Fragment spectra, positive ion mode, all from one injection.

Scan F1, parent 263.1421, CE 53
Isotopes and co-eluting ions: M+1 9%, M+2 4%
[56.0499,71] [C3H6N+]  [61.0110,100] [C2H5S+]  [70.0653,8] [C4H8N+]  [74.0601,3]  [86.0965,10] [C5H12N+]  [92.0041,7]  [104.0530,71] [C4H10NS+]  [215.1392,8] [C10H19N2O3+]  [217.1382,3]  [263.1426,24] [C11H23N2O3S+ precursor]
What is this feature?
Likely formula C11H22N2O3S ([M+H]+, ion C11H23N2O3S+). Confidence 0.99. tR 7.8 min.
Structure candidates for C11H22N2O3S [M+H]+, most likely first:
methionylisoleucine, CCC(C)C(NC(=O)C(N)CCSC)C(=O)O, p=0.30
Met-Leu, CSCCC(N)C(=O)NC(CC(C)C)C(=O)O, p=0.17
other, p=0.53

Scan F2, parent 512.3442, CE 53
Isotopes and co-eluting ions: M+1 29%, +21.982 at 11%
[70.0653,100] [C4H8N+]  [72.0809,4] [C4H10N+]  [86.0965,38] [C5H12N+]  [143.1182,7] [C7H15N2O+]  [157.1340,5] [C8H17N2O+]  [215.1391,18] [C10H19N2O3+]  [229.1549,15] [C11H21N2O3+]  [512.3461,29] [C25H46N5O6+ precursor]
Which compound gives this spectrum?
The ion is C25H46N5O6+. Confidence 0.99. tR 8.0 min.

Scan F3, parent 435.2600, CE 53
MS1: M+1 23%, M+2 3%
[69.0701,14] [C5H9+]  [86.0965,73] [C5H12N+]  [91.0543,4] [C7H7+]  [93.0700,5] [C7H9+]  [103.0544,30] [C8H7+]  [120.0810,100] [C8H10N+]  [177.1023,13] [C10H13N2O+]  [205.0974,4]  [231.1705,15] [C11H23N2O3+]  [318.1815,31] [C17H24N3O3+]  [417.2508,3]  [435.2605,15] [C22H35N4O5+ precursor]
Which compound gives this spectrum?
Likely formula C22H34N4O5 ([M+H]+, ion C22H35N4O5+). Confidence 0.99. tR 7.9 min.
Structure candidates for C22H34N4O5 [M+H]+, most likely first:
CCC(C)C(NC(=O)CNC(=O)C(N)Cc1ccccc1)C(=O)NC(C(=O)O)C(C)C (in silico), p=0.06
CCC(C)C(NC(=O)C(Cc1ccccc1)NC(=O)CN)C(=O)NC(C(=O)O)C(C)C (in silico), p=0.05
other, p=0.89

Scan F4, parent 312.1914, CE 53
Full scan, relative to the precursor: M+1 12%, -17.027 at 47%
[70.0653,100] [C4H8N+]  [98.0601,3]  [215.1392,8] [C10H19N2O3+]  [312.1919,31] [C15H26N3O4+ precursor]
What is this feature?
Likely formula C15H25N3O4 ([M+H]+, ion C15H26N3O4+). Confidence 0.96. tR 8.7 min.
Structure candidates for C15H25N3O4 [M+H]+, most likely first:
Pro-Pro-Val, CC(C)C(NC(=O)C1CCCN1C(=O)C1CCCN1)C(=O)O, p=0.48
other, p=0.52

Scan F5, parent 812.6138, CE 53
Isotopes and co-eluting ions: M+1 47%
[58.0654,6] [C3H8N+]  [60.0811,22] [C3H10N+]  [71.0731,59]  [86.0965,100] [C5H12N+]  [92.0050,4]  [98.9843,91] [H4O4P+]  [104.1072,7] [C5H14NO+]  [124.9999,65] [C2H6O4P+]  [184.0735,69] [C5H15NO4P+]  [812.6155,78] [C46H87NO8P+ precursor]
Best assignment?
phosphatidylcholine; PC 38:3; C46H86NO8P; [M+H]+. tR 8.3 min.

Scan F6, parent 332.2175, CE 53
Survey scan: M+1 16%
[55.0546,9] [C4H7+]  [56.0498,9] [C3H6N+]  [60.0447,44] [C2H6NO+]  [69.0701,7] [C5H9+]  [70.0652,3]  [72.0809,27] [C4H10N+]  [74.0601,12] [C3H8NO+]  [84.0443,3]  [86.0965,100] [C5H12N+]  [87.0554,14] [C3H7N2O+]  [101.0713,8] [C4H9N2O+]  [110.0965,3]  [128.1072,17] [C7H14NO+]  [132.1021,5] [C6H14NO2+]  [173.1286,68] [C8H17N2O2+]  [201.1236,89] [C9H17N2O3+]  [332.2184,11] [C15H30N3O5+ precursor]
Which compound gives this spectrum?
Likely formula C15H29N3O5 ([M+H]+, ion C15H30N3O5+). Class: Carboxylic acids and derivatives. Confidence 0.94. tR 8.5 min.

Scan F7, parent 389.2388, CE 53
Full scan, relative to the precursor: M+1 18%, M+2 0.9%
[55.0546,7] [C4H7+]  [56.0499,19] [C3H6N+]  [58.0654,10] [C3H8N+]  [60.0447,12] [C2H6NO+]  [69.0450,3]  [72.0809,28] [C4H10N+]  [74.0601,49] [C3H8NO+]  [84.0444,5] [C4H6NO+]  [86.0603,5] [C4H8NO+]  [86.0965,100] [C5H12N+]  [87.0555,4] [C3H7N2O+]  [96.0445,7] [C5H6NO+]  [98.0966,3]  [113.0711,8] [C5H9N2O+]  [118.0862,7] [C5H12NO2+]  [128.1071,4]  [131.0817,7] [C5H11N2O2+]  [143.1181,4]  [159.0759,4] [C6H11N2O3+]  [173.1287,14] [C8H17N2O2+]  [189.1235,14] [C8H17N2O3+]  [201.1234,19] [C9H17N2O3+]  [219.1340,11] [C9H19N2O4+]  [258.1454,4]  [272.1605,10] [C12H22N3O4+]  [314.2076,8] [C15H28N3O4+]  [371.2290,62] [C17H31N4O5+]  [389.2396,52] [C17H33N4O6+ precursor]
Which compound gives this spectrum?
Ion formula probably C17H33N4O6+. Confidence 0.69. tR 8.7 min.

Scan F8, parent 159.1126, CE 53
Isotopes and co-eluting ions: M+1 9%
[55.0546,30] [C4H7+]  [57.0575,4]  [59.0494,5] [C3H7O+]  [72.0809,100] [C4H10N+]  [113.1074,30] [C6H13N2+]  [118.0864,7] [C5H12NO2+]  [142.1227,3]  [159.1129,37] [C7H15N2O2+ precursor]
Best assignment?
Likely formula C7H14N2O2 ([M+H]+, ion C7H15N2O2+). Confidence 0.99. tR 8.6 min.
Structure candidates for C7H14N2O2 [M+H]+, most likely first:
C=C(N)NC(C(=O)O)C(C)C (in silico), p=0.22
other, p=0.78

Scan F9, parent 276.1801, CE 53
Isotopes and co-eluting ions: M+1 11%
[57.0338,6] [C3H5O+]  [60.0811,12] [C3H10N+]  [69.0701,9] [C5H9+]  [84.0809,3]  [85.0285,100] [C4H5O2+]  [87.0441,10] [C4H7O2+]  [115.0391,5] [C5H7O3+]  [115.0755,6] [C6H11O2+]  [217.0710,5]  [276.1810,27] [C13H26NO5+ precursor]
What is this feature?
Fragments are those of a acylcarnitine. Mass fits CAR 6:0;O, C13H25NO5, as [M+H]+. tR 8.7 min.

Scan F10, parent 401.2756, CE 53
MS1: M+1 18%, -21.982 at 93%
[55.0546,17] [C4H7+]  [57.0576,4]  [69.0702,9] [C5H9+]  [72.0809,73] [C4H10N+]  [86.0965,100] [C5H12N+]  [143.1182,11] [C7H15N2O+]  [175.1077,7] [C7H15N2O3+]  [189.1228,4]  [199.1814,4] [C11H23N2O+]  [213.1604,4] [C11H21N2O2+]  [217.1550,4]  [227.1750,9] [C12H23N2O2+]  [231.1701,11] [C11H23N2O3+]  [270.1815,11] [C13H24N3O3+]  [284.1971,9] [C14H26N3O3+]  [326.2437,4]  [401.2762,30] [C19H37N4O5+ precursor]
What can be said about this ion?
Likely formula C19H36N4O5 ([M+H]+, ion C19H37N4O5+). Confidence 0.98. tR 7.9 min.

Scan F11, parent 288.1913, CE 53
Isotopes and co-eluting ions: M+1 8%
[55.0546,21] [C4H7+]  [57.0579,5]  [69.0701,15] [C5H9+]  [72.0809,100] [C4H10N+]  [75.0555,11] [C2H7N2O+]  [86.0965,98] [C5H12N+]  [92.0024,5]  [118.0863,9] [C5H12NO2+]  [129.1023,44] [C6H13N2O+]  [132.1020,8] [C6H14NO2+]  [143.1181,49] [C7H15N2O+]  [157.0973,22] [C7H13N2O2+]  [171.1131,35] [C8H15N2O2+]  [185.1650,3]  [288.1930,7] [C13H26N3O4+ precursor]
What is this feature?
Likely formula C13H25N3O4 ([M+H]+, ion C13H26N3O4+). Confidence 0.97. tR 8.5 min.
Structure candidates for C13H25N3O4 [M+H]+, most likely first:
Gly-Ile-Val, CCC(C)C(NC(=O)CN)C(=O)NC(C(=O)O)C(C)C, p=0.21
Gly-Val-Ile, CCC(C)C(NC(=O)C(NC(=O)CN)C(C)C)C(=O)O, p=0.03
other, p=0.76

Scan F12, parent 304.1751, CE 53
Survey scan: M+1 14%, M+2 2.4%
[55.0547,5] [C4H7+]  [57.0339,6] [C3H5O+]  [58.0654,4] [C3H8N+]  [60.0811,13] [C3H10N+]  [69.0701,29] [C5H9+]  [73.0650,9] [C4H9O+]  [79.0544,3]  [84.0809,5] [C5H10N+]  [85.0285,99] [C4H5O2+]  [86.0966,3]  [97.0649,14] [C6H9O+]  [115.0543,5] [C9H7+]  [115.0755,9] [C6H11O2+]  [117.0575,6]  [125.0599,22] [C7H9O2+]  [130.0654,5] [C9H8N+]  [132.0809,8] [C9H10N+]  [143.0705,20] [C7H11O3+]  [144.0809,3]  [144.1019,3]  [159.0918,9]  [245.1018,4]  [287.1384,6]  [304.1758,100] [C14H26NO6+ precursor]
Which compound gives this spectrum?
CAR 7:1;O2, C14H25NO6, [M+H]+; acylcarnitine by its class-specific fragments. tR 8.0 min.

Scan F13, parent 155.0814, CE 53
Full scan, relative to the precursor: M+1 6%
[54.0341,4] [C3H4N+]  [68.0497,12] [C4H6N+]  [95.0605,100] [C5H7N2+]  [109.0762,10] [C6H9N2+]  [114.0663,29]  [137.0711,59] [C7H9N2O+]  [155.0816,19] [C7H11N2O2+ precursor]
Best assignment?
Likely formula C7H10N2O2 ([M+H]+, ion C7H11N2O2+). Confidence 0.98. tR 8.0 min.
Structure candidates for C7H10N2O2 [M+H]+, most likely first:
3-(1-methylimidazol-4-yl)propanoic acid, Cn1cnc(CCC(=O)O)c1, p=0.23
other, p=0.77

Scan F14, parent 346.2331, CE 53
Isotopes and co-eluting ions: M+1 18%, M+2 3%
[69.0701,15] [C5H9+]  [86.0965,100] [C5H12N+]  [92.0048,4]  [199.1808,15] [C11H23N2O+]  [227.1756,35] [C12H23N2O2+]  [328.2229,9] [C16H30N3O4+]  [346.2336,7] [C16H32N3O5+ precursor]
Best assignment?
Likely formula C16H31N3O5 ([M+H]+, ion C16H32N3O5+). Confidence 0.98. tR 8.4 min.

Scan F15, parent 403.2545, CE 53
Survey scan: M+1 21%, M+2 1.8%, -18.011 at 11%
[56.0499,17] [C3H6N+]  [57.0577,3]  [58.0655,4] [C3H8N+]  [69.0700,17] [C5H9+]  [70.0652,4] [C4H8N+]  [72.0809,7] [C4H10N+]  [74.0601,31] [C3H8NO+]  [84.0444,4] [C4H6NO+]  [86.0965,100] [C5H12N+]  [92.0014,3]  [101.0710,8] [C4H9N2O+]  [145.0973,19] [C6H13N2O2+]  [173.0920,6] [C7H13N2O3+]  [231.1704,16] [C11H23N2O3+]  [241.1546,3]  [245.1857,4] [C12H25N2O3+]  [254.1496,7] [C12H20N3O3+]  [272.1601,5] [C12H22N3O4+]  [286.1761,21] [C13H24N3O4+]  [385.2448,6] [C18H33N4O5+]  [403.2551,29] [C18H35N4O6+ precursor]
What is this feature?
Likely formula C18H34N4O6 ([M+H]+, ion C18H35N4O6+). Confidence 0.92. tR 8.7 min.
Structure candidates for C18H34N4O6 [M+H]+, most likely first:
CCC(C)C(NC(=O)C(C)NC(=O)C(N)C(C)O)C(=O)NC(C(=O)O)C(C)C (in silico), p=0.15
other, p=0.85

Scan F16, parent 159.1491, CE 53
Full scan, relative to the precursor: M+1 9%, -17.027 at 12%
[55.0546,9] [C4H7+]  [71.0493,9] [C4H7O+]  [72.0809,100] [C4H10N+]  [88.0758,4]  [92.0007,3]  [100.0758,6] [C5H10NO+]  [113.1075,5] [C6H13N2+]  [118.0863,4]  [142.1228,71] [C8H16NO+]  [159.1493,16] [C8H19N2O+ precursor]
Identity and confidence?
Likely formula C8H18N2O ([M+H]+, ion C8H19N2O+). Confidence 0.96. tR 8.7 min.
Structure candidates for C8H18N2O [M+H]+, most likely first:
CCC=C(O)NCCCCN (in silico), p=0.12
other, p=0.88

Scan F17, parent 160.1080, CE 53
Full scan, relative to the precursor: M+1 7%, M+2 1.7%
[54.0342,2]  [55.0546,62] [C4H7+]  [56.0499,14] [C3H6N+]  [58.0655,58] [C3H8N+]  [59.0495,24] [C3H7O+]  [59.0733,21]  [60.0560,17]  [60.0811,76] [C3H10N+]  [82.0651,8] [C5H8N+]  [83.0492,12] [C5H7O+]  [100.0758,53] [C5H10NO+]  [101.0598,74] [C5H9O2+]  [118.0863,7] [C5H12NO2+]  [125.0709,2]  [133.0846,3]  [160.1083,100] [C6H14N3O2+ precursor]
Annotation?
Likely formula C6H13N3O2 ([M+H]+, ion C6H14N3O2+). Confidence 0.96. tR 8.8 min.
Structure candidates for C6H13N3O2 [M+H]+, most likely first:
delta-guanidinovaleric acid, N=C(N)NCCCCC(=O)O, p=0.38
other, p=0.62

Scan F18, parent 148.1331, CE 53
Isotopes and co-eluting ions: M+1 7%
[58.0655,3] [C3H8N+]  [58.9953,1]  [60.0811,15] [C3H10N+]  [89.0597,1]  [92.0028,1]  [148.1334,100] [C7H18NO2+ precursor]
Annotation?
The ion is C7H18NO2+. Confidence 1.00. tR 8.5 min.
Structure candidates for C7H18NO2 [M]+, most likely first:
2-(2-hydroxyethoxy)ethyl-trimethylazanium, C[N+](C)(C)CCOCCO, p=0.14
CC(O)C(O)C[N+](C)(C)C (in silico), p=0.08
2,4-dihydroxybutyl(trimethyl)azanium, C[N+](C)(C)CC(O)CCO, p=0.05
other, p=0.73

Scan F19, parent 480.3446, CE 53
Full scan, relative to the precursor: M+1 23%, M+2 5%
[56.0499,14] [C3H6N+]  [58.0655,8] [C3H8N+]  [60.0811,26] [C3H10N+]  [71.0731,48]  [86.0965,72] [C5H12N+]  [98.9843,47] [H4O4P+]  [104.1071,44] [C5H14NO+]  [125.0000,47] [C2H6O4P+]  [181.0258,4] [C5H10O5P+]  [184.0735,26] [C5H15NO4P+]  [480.3454,100] [C24H51NO6P+ precursor]
Which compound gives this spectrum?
The ion is C24H51NO6P+. Class: Glycerophospholipids. Confidence 1.00. tR 8.9 min.

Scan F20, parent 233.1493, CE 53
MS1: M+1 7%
[60.0447,70] [C2H6NO+]  [74.0604,6] [C3H8NO+]  [85.0288,5] [C4H5O2+]  [86.0965,100] [C5H12N+]  [94.8652,3]  [146.1177,67] [C7H16NO2+]  [173.1290,26] [C8H17N2O2+]  [201.1237,6] [C9H17N2O3+]  [233.1495,28] [C10H21N2O4+ precursor]
What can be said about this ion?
Likely formula C10H20N2O4 ([M+H]+, ion C10H21N2O4+). Confidence 0.99. tR 7.8 min.
Structure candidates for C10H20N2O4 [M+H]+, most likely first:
CCC(C)C(NC(=O)C(N)CO)C(=O)OC (in silico), p=0.12
other, p=0.88

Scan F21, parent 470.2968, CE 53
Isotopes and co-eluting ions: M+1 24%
[56.0499,9] [C3H6N+]  [68.0497,5] [C4H6N+]  [69.0700,4] [C5H9+]  [70.0653,100] [C4H8N+]  [82.0651,3]  [83.0604,21] [C4H7N2+]  [84.0445,50] [C4H6NO+]  [86.0965,41] [C5H12N+]  [96.0444,5] [C5H6NO+]  [101.0709,6] [C4H9N2O+]  [116.0707,11] [C5H10NO2+]  [129.0660,11] [C5H9N2O2+]  [141.0660,4] [C6H9N2O2+]  [152.1073,5] [C9H14NO+]  [169.1337,4] [C9H17N2O+]  [196.1446,12] [C10H18N3O+]  [197.1286,10] [C10H17N2O2+]  [214.1550,4]  [229.1546,19] [C11H21N2O3+]  [242.1505,3]  [355.2338,13] [C17H31N4O4+]  [452.2876,5] [C22H38N5O5+]  [470.2978,52] [C22H40N5O6+ precursor]
Annotation?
Likely formula C22H39N5O6 ([M+H]+, ion C22H40N5O6+). Confidence 0.95. tR 8.7 min.
Structure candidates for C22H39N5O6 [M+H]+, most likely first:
Gln-Leu-Leu-Pro, CC(C)CC(NC(=O)C(N)CCC(N)=O)C(=O)NC(CC(C)C)C(=O)N1CCCC1C(=O)O, p=0.08
CCC(C)C(NC(=O)C(N)CCC(N)=O)C(=O)NC(CC(C)C)C(=O)N1CCCC1C(=O)O (in silico), p=0.05
other, p=0.87

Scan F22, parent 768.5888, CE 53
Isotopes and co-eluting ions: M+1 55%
[56.0499,12] [C3H6N+]  [58.0654,5] [C3H8N+]  [60.0811,23] [C3H10N+]  [71.0731,64]  [86.0965,100] [C5H12N+]  [92.0012,4]  [98.9843,89] [H4O4P+]  [104.1070,9] [C5H14NO+]  [125.0000,63] [C2H6O4P+]  [184.0735,65] [C5H15NO4P+]  [768.5882,60] [C44H83NO7P+ precursor]
Identity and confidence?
ether phosphatidylcholine; PC O-36:4; C44H82NO7P; [M+H]+. tR 8.2 min.

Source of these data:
Organism or sample type: Mus musculus
Acquired on: Thermo Q Exactive Orbitrap
Treatment: intracerebroventricular leptin
Time: 4 h after injection
Material: duodenum intestinal content
Dose: 3 µg per mouse
This injection: treatment group: Leptin; chromatography: HILIC; Merck SeQuant ZIC-HILIC (150 x 2.1 mm, 5 µm)
Data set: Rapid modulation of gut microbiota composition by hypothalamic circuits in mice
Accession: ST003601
